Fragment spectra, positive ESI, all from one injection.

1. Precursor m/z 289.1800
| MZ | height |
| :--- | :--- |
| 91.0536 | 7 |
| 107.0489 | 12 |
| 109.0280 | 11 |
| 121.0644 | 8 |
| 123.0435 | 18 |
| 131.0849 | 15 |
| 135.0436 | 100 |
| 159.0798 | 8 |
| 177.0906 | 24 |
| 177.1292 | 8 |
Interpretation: The ion is C18H25O3+. tR 13.2 min.
Annotated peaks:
177.0906 C11H13O2+
159.0798 C11H11O+
135.0436 C8H7O2+
131.0849 C10H11+
123.0435 C7H7O2+
121.0644 C8H9O+
109.0280 C6H5O2+
107.0489 C7H7O+
91.0536 C7H7+

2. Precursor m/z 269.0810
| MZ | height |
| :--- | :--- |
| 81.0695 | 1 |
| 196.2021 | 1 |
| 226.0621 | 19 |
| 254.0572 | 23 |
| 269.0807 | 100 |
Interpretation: Likely formula C16H12O4 ([M+H]+, ion C16H13O4+). tR 13.2 min.
Candidates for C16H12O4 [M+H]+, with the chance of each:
Tectochrysin, COc1cc(O)c2c(=O)cc(-c3ccccc3)oc2c1 11%
Trigraecum, COc1cc2c(=O)cc(-c3ccccc3)oc2cc1O 4%
something else 85%
Annotated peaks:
269.0807 precursor
254.0572 C15H10O4+•
226.0621 C14H10O3+•

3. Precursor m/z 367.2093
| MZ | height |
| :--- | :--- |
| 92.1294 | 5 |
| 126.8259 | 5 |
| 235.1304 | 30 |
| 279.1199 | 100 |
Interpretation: The ion is C18H32NaO6+. tR 13.4 min.
Annotated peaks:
279.1199 C13H20NaO5+ loss of C5H12O
235.1304 C12H20NaO3+

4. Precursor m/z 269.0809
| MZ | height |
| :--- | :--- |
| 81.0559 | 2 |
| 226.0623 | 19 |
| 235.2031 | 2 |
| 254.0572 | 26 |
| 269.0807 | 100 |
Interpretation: Likely formula C16H12O4 ([M+H]+, ion C16H13O4+). tR 13.5 min.
Candidates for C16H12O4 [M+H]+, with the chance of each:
Tectochrysin, COc1cc(O)c2c(=O)cc(-c3ccccc3)oc2c1 30%
Trigraecum, COc1cc2c(=O)cc(-c3ccccc3)oc2cc1O 4%
something else 66%
Annotated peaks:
269.0807 precursor
254.0572 C15H10O4+•
226.0623 C14H10O3+•

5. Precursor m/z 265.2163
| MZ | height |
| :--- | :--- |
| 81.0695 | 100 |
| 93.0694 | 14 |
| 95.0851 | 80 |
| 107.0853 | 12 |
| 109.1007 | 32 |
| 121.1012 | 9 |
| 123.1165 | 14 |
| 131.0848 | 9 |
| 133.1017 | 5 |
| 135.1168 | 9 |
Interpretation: The ion is C17H29O2+. tR 13.6 min.
Annotated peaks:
135.1168 C10H15+
133.1017 C10H13+
131.0848 C10H11+
123.1165 C9H15+
121.1012 C9H13+
109.1007 C8H13+
107.0853 C8H11+
95.0851 C7H11+
93.0694 C7H9+
81.0695 C6H9+

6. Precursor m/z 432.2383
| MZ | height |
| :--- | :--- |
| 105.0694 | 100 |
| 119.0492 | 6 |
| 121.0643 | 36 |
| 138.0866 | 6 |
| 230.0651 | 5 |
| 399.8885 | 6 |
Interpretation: Likely formula C24H30O6 ([M+NH4]+, ion C24H34NO6+). tR 13.6 min.
Annotated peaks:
230.0651 C9H12NO6+
121.0643 C8H9O+
119.0492 C8H7O+
105.0694 C8H9+

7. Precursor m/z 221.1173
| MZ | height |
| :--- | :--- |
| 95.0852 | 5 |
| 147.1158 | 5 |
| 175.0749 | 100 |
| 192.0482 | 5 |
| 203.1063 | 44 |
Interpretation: Likely formula C13H16O3 ([M+H]+, ion C13H17O3+). tR 13.6 min.
Annotated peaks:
203.1063 C13H15O2+ loss of H2O
175.0749 C11H11O2+ loss of C2H6O
147.1158 C11H15+ loss of C2H2O3
95.0852 C7H11+

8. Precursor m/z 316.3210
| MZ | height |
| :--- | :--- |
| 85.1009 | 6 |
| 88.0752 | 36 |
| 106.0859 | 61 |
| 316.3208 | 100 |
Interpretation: The ion is C19H42NO2+. tR 13.7 min.
Annotated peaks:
316.3208 precursor
85.1009 C6H13+

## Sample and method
Sample origin: Sorghum bicolor
Mass spectrometer: Orbitrap Fusion
Study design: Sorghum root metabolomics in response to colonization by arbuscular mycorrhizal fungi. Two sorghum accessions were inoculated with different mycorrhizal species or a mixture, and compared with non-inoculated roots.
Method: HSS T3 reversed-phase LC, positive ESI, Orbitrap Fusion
Strain: accession PI56
Material: root
Title: Sorghum Root Metabolomics
